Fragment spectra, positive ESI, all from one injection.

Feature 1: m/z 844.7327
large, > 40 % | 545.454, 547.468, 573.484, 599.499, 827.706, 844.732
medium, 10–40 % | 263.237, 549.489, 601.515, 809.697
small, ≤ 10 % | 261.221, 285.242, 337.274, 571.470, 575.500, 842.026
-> Formula only (level 4): ion C53H98NO6+; adduct uncertain. RT 9.9 min.
Peaks:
  261.221 C18H29O+
  263.237 C18H31O+
  285.242 C17H33O3+
  337.274 C21H37O3+
  545.454 C35H61O4+
  549.489 C35H65O4+
  571.470 C37H63O4+
  575.500 C37H67O4+
  601.515 C39H69O4+
  809.697 C53H93O5+ (loss of H2O + NH3)
  844.732 C53H98NO6+ (precursor)

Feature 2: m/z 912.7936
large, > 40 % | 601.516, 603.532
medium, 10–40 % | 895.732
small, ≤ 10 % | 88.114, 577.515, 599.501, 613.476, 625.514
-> Level 3: TG 55:5 | C58H102O6 | [M+NH4]+. RT 9.8 min.
Peaks:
  599.501 C39H67O4+
  601.516 C39H69O4+
  603.532 C39H71O4+

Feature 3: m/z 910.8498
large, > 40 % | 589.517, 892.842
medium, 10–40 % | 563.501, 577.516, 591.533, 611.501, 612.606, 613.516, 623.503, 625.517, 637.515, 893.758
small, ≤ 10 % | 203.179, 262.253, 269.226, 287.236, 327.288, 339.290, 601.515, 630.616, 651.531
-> Not annotated. RT 10.2 min.

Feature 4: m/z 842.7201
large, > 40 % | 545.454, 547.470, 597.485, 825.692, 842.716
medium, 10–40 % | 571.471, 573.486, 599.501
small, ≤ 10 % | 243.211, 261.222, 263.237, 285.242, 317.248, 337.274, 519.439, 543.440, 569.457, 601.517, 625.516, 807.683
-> Lipid: TG 50:5 (C53H92O6, [M+NH4]+). RT 9.7 min.
Peaks:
  243.211 C18H27+
  261.222 C18H29O+
  263.237 C18H31O+
  285.242 C17H33O3+
  317.248 C21H33O2+
  337.274 C21H37O3+
  519.439 C33H59O4+
  543.440 C35H59O4+
  545.454 C35H61O4+
  547.470 C35H63O4+
  569.457 C37H61O4+
  571.471 C37H63O4+
  573.486 C37H65O4+
  597.485 C39H65O4+
  599.501 C39H67O4+
  601.517 C39H69O4+
  625.516 C41H69O4+
  807.683 C53H91O5+ (loss of H2O + NH3)
  825.692 C53H93O6+ (loss of NH3)
  842.716 C53H96NO6+ (precursor)

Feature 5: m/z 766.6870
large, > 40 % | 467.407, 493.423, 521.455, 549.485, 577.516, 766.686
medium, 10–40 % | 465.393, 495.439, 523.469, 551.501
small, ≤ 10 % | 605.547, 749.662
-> triacylglycerol; TG 44:1; C47H88O6; [M+NH4]+. RT 9.8 min.
Peaks:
  465.393 C29H53O4+
  467.407 C29H55O4+
  493.423 C31H57O4+
  495.439 C31H59O4+
  521.455 C33H61O4+
  523.469 C33H63O4+
  549.485 C35H65O4+
  551.501 C35H67O4+
  577.516 C37H69O4+
  605.547 C39H73O4+
  749.662 C47H89O6+ (loss of NH3)
  766.686 C47H92NO6+ (precursor)

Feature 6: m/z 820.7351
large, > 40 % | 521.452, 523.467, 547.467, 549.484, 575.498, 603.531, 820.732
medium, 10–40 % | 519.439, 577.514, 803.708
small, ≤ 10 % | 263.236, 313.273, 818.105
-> [M+NH4]+ of TG 48:2, C51H94O6 (rule-based lipid annotation). RT 10.1 min.
Peaks:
  263.236 C18H31O+
  313.273 C19H37O3+
  519.439 C33H59O4+
  549.484 C35H65O4+
  803.708 C51H95O6+ (loss of NH3)
  820.732 C51H98NO6+ (precursor)

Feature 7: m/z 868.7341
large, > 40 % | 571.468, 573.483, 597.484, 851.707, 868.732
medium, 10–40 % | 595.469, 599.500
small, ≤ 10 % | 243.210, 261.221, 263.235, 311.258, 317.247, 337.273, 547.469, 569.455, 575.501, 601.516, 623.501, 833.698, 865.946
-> Level 3: TG 52:6 | C55H94O6 | [M+NH4]+. Sum composition; the individual chains are not resolved. RT 9.8 min.
Peaks:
  243.210 C18H27+
  261.221 C18H29O+
  263.235 C18H31O+
  311.258 C19H35O3+
  317.247 C21H33O2+
  337.273 C21H37O3+
  547.469 C35H63O4+
  569.455 C37H61O4+
  575.501 C37H67O4+
  595.469 C39H63O4+
  599.500 C39H67O4+
  601.516 C39H69O4+
  623.501 C41H67O4+
  833.698 C55H93O5+ (loss of H2O + NH3)
  851.707 C55H95O6+ (loss of NH3)
  868.732 C55H98NO6+ (precursor)

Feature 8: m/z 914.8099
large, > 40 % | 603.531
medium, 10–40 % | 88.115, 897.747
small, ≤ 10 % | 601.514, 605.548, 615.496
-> Likely formula C58H104O6 ([M+NH4]+, ion C58H108NO6+). Confidence 0.99. RT 10.0 min.
Peaks:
  603.531 C39H71O4+
  605.548 C39H73O4+
  615.496 C39H67O5+

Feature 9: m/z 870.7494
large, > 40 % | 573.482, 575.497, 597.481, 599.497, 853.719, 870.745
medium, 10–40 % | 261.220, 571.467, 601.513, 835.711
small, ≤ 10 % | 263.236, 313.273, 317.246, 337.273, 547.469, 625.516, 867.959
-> Level 4: C55H100NO6+. RT 10.0 min.
Peaks:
  261.220 C18H29O+
  263.236 C18H31O+
  313.273 C19H37O3+
  317.246 C21H33O2+
  337.273 C21H37O3+
  547.469 C35H63O4+
  625.516 C41H69O4+
  870.745 C55H100NO6+ (precursor)

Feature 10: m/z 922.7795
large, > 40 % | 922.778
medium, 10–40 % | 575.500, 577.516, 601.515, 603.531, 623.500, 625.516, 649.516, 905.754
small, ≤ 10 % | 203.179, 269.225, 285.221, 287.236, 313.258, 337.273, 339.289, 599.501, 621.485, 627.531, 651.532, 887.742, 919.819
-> Lipid: TG 56:7 (C59H100O6, [M+NH4]+). Sum composition; the individual chains are not resolved. RT 10.2 min.
Peaks:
  203.179 C15H23+
  269.225 C20H29+
  285.221 C20H29O+
  287.236 C20H31O+
  337.273 C21H37O3+
  339.289 C21H39O3+
  575.500 C37H67O4+
  577.516 C37H69O4+
  599.501 C39H67O4+
  601.515 C39H69O4+
  603.531 C39H71O4+
  621.485 C41H65O4+
  623.500 C41H67O4+
  625.516 C41H69O4+
  627.531 C41H71O4+
  649.516 C43H69O4+
  651.532 C43H71O4+
  905.754 C59H101O6+ (loss of NH3)
  922.778 C59H104NO6+ (precursor)

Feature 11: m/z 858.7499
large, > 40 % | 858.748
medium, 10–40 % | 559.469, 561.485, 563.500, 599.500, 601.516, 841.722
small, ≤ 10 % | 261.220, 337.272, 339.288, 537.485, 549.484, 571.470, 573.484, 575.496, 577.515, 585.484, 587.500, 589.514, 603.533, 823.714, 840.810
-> Composition C54H100NO6+; not identified further. Confidence 1.00. RT 10.1 min.
Peaks:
  261.220 C18H29O+
  337.272 C21H37O3+
  339.288 C21H39O3+
  537.485 C34H65O4+
  549.484 C35H65O4+
  559.469 C36H63O4+
  561.485 C36H65O4+
  563.500 C36H67O4+
  571.470 C37H63O4+
  573.484 C37H65O4+
  585.484 C38H65O4+
  587.500 C38H67O4+
  599.500 C39H67O4+
  601.516 C39H69O4+
  603.533 C39H71O4+
  823.714 C54H95O5+ (loss of H2O + NH3)
  858.748 C54H100NO6+ (precursor)

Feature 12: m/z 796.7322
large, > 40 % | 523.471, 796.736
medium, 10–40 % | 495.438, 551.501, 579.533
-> [M+NH4]+ of TG 46:0, C49H94O6 (rule-based lipid annotation). RT 10.3 min.
Peaks:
  495.438 C31H59O4+
  523.471 C33H63O4+
  551.501 C35H67O4+
  579.533 C37H71O4+
  796.736 C49H98NO6+ (precursor)

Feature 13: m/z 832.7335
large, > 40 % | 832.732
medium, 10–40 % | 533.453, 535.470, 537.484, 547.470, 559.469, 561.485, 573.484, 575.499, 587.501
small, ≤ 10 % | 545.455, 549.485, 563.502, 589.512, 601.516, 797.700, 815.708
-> Lipid: TG 49:3 (C52H94O6, [M+NH4]+). RT 10.0 min.
Peaks:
  535.470 C34H63O4+
  537.484 C34H65O4+
  545.455 C35H61O4+
  547.470 C35H63O4+
  549.485 C35H65O4+
  559.469 C36H63O4+
  561.485 C36H65O4+
  563.502 C36H67O4+
  573.484 C37H65O4+
  587.501 C38H67O4+
  601.516 C39H69O4+
  797.700 C52H93O5+ (loss of H2O + NH3)
  815.708 C52H95O6+ (loss of NH3)
  832.732 C52H98NO6+ (precursor)

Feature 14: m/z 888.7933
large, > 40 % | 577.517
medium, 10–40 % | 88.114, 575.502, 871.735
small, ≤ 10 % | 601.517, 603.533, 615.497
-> Likely formula C56H102O6 ([M+NH4]+, ion C56H106NO6+). Confidence 0.91. RT 9.9 min.
Peaks:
  575.502 C37H67O4+
  577.517 C37H69O4+
  601.517 C39H69O4+
  603.533 C39H71O4+

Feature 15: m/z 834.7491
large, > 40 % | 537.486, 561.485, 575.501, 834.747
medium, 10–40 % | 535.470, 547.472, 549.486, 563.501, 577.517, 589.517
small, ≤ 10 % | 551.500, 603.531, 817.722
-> Lipid: TG 49:2 (C52H96O6, [M+NH4]+). RT 10.2 min.
Peaks:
  535.470 C34H63O4+
  537.486 C34H65O4+
  547.472 C35H63O4+
  549.486 C35H65O4+
  551.500 C35H67O4+
  561.485 C36H65O4+
  563.501 C36H67O4+
  575.501 C37H67O4+
  577.517 C37H69O4+
  589.517 C38H69O4+
  603.531 C39H71O4+
  834.747 C52H100NO6+ (precursor)

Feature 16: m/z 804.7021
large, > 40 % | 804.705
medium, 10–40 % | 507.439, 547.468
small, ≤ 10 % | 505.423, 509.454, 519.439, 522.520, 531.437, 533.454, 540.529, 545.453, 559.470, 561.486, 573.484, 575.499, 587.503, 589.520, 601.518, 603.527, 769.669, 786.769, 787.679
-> Composition C50H94NO6+; not identified further. Class: Glycerolipids. Confidence 0.98. RT 9.7 min.
Peaks:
  505.423 C32H57O4+
  507.439 C32H59O4+
  509.454 C32H61O4+
  519.439 C33H59O4+
  522.520 C38H66+•
  533.454 C34H61O4+
  540.529 C38H68O+•
  545.453 C35H61O4+
  559.470 C36H63O4+
  561.486 C36H65O4+
  573.484 C37H65O4+
  587.503 C38H67O4+
  589.520 C38H69O4+
  601.518 C39H69O4+
  603.527 C38H69NO4+•
  769.669 C50H89O5+ (loss of H2O + NH3)
  787.679 C50H91O6+ (loss of NH3)
  804.705 C50H94NO6+ (precursor)

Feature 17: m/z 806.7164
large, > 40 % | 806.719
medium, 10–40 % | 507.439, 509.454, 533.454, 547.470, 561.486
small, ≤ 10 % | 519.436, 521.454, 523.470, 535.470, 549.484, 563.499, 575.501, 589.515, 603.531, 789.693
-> triacylglycerol; TG 47:2; C50H92O6; [M+NH4]+. RT 9.9 min.
Peaks:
  507.439 C32H59O4+
  509.454 C32H61O4+
  521.454 C33H61O4+
  523.470 C33H63O4+
  533.454 C34H61O4+
  535.470 C34H63O4+
  547.470 C35H63O4+
  561.486 C36H65O4+
  575.501 C37H67O4+
  603.531 C39H71O4+
  789.693 C50H93O6+ (loss of NH3)
  806.719 C50H96NO6+ (precursor)

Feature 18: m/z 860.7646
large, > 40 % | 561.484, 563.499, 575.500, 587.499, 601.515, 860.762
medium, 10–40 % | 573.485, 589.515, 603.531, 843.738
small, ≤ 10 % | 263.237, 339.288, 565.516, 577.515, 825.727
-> Precursor ion composition C54H102NO6+; no structure assigned. RT 10.2 min.
Peaks:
  263.237 C18H31O+
  339.288 C21H39O3+
  561.484 C36H65O4+
  565.516 C36H69O4+
  573.485 C37H65O4+
  575.500 C37H67O4+
  577.515 C37H69O4+
  587.499 C38H67O4+
  589.515 C38H69O4+
  601.515 C39H69O4+
  603.531 C39H71O4+
  825.727 C54H97O5+ (loss of H2O + NH3)
  860.762 C54H102NO6+ (precursor)

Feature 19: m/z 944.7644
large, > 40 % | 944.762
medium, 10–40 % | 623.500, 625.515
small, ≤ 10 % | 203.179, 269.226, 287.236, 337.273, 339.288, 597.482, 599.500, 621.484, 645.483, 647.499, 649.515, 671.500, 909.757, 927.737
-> Level 3: TG 58:10 | C61H98O6 | [M+NH4]+. RT 9.9 min.
Peaks:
  203.179 C15H23+
  269.226 C20H29+
  287.236 C20H31O+
  337.273 C21H37O3+
  339.288 C21H39O3+
  599.500 C39H67O4+
  621.484 C41H65O4+
  623.500 C41H67O4+
  625.515 C41H69O4+
  647.499 C43H67O4+
  649.515 C43H69O4+
  671.500 C45H67O4+
  927.737 C61H99O6+ (loss of NH3)
  944.762 C61H102NO6+ (precursor)

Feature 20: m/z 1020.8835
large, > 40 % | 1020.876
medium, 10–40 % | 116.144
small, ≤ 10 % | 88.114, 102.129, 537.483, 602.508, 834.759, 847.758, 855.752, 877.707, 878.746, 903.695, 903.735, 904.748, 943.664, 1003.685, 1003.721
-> Unknown. RT 10.2 min.

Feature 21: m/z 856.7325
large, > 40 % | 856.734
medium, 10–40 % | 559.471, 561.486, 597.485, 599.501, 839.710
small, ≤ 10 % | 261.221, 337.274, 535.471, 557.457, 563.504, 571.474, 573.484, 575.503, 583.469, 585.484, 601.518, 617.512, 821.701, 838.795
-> triacylglycerol; TG 51:5; C54H94O6; [M+NH4]+. RT 9.9 min.
Peaks:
  261.221 C18H29O+
  337.274 C21H37O3+
  535.471 C34H63O4+
  557.457 C36H61O4+
  559.471 C36H63O4+
  561.486 C36H65O4+
  563.504 C36H67O4+
  571.474 C37H63O4+
  573.484 C37H65O4+
  575.503 C37H67O4+
  583.469 C38H63O4+
  585.484 C38H65O4+
  597.485 C39H65O4+
  599.501 C39H67O4+
  601.518 C39H69O4+
  617.512 C39H69O5+
  821.701 C54H93O5+ (loss of H2O + NH3)
  839.710 C54H95O6+ (loss of NH3)
  856.734 C54H98NO6+ (precursor)

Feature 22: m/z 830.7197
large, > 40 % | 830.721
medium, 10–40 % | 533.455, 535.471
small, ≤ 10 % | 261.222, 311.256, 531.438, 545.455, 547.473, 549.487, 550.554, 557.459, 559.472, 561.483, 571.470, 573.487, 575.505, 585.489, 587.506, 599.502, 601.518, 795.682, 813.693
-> Level 3: TG 49:4 | C52H92O6 | [M+NH4]+. RT 9.8 min.
Peaks:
  261.222 C18H29O+
  531.438 C34H59O4+
  533.455 C34H61O4+
  535.471 C34H63O4+
  545.455 C35H61O4+
  547.473 C35H63O4+
  549.487 C35H65O4+
  550.554 C36H72NO2+
  557.459 C36H61O4+
  559.472 C36H63O4+
  571.470 C37H63O4+
  573.487 C37H65O4+
  575.505 C37H67O4+
  585.489 C38H65O4+
  587.506 C38H67O4+
  599.502 C39H67O4+
  601.518 C39H69O4+
  795.682 C52H91O5+ (loss of H2O + NH3)
  813.693 C52H93O6+ (loss of NH3)
  830.721 C52H96NO6+ (precursor)

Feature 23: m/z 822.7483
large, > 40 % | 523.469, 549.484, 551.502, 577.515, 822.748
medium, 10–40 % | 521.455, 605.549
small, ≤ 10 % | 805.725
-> Level 3: TG 48:1 | C51H96O6 | [M+NH4]+. Sum composition; the individual chains are not resolved. RT 10.3 min.
Peaks:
  521.455 C33H61O4+
  523.469 C33H63O4+
  549.484 C35H65O4+
  551.502 C35H67O4+
  577.515 C37H69O4+
  605.549 C39H73O4+
  805.725 C51H97O6+ (loss of NH3)
  822.748 C51H100NO6+ (precursor)

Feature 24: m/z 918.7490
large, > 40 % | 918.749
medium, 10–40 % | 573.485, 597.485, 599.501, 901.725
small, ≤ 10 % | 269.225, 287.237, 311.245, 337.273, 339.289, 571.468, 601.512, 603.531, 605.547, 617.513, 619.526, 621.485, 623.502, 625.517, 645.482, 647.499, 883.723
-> Lipid: TG 56:9 (C59H96O6, [M+NH4]+). RT 9.8 min.
Peaks:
  269.225 C20H29+
  287.237 C20H31O+
  337.273 C21H37O3+
  339.289 C21H39O3+
  571.468 C37H63O4+
  573.485 C37H65O4+
  597.485 C39H65O4+
  599.501 C39H67O4+
  603.531 C39H71O4+
  605.547 C39H73O4+
  617.513 C39H69O5+
  619.526 C39H71O5+
  621.485 C41H65O4+
  623.502 C41H67O4+
  625.517 C41H69O4+
  647.499 C43H67O4+
  883.723 C59H95O5+ (loss of H2O + NH3)
  901.725 C59H97O6+ (loss of NH3)
  918.749 C59H100NO6+ (precursor)

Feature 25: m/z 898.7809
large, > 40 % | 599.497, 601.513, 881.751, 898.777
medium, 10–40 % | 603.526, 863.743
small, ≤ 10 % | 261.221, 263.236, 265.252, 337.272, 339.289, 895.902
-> The ion is best explained as C57H104NO6+. RT 10.2 min.
Peaks:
  261.221 C18H29O+
  263.236 C18H31O+
  265.252 C18H33O+
  337.272 C21H37O3+
  339.289 C21H39O3+
  603.526 C38H69NO4+•
  863.743 C57H99O5+ (loss of H2O + NH3)
  898.777 C57H104NO6+ (precursor)

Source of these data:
Run type: pooled QC
Dataset: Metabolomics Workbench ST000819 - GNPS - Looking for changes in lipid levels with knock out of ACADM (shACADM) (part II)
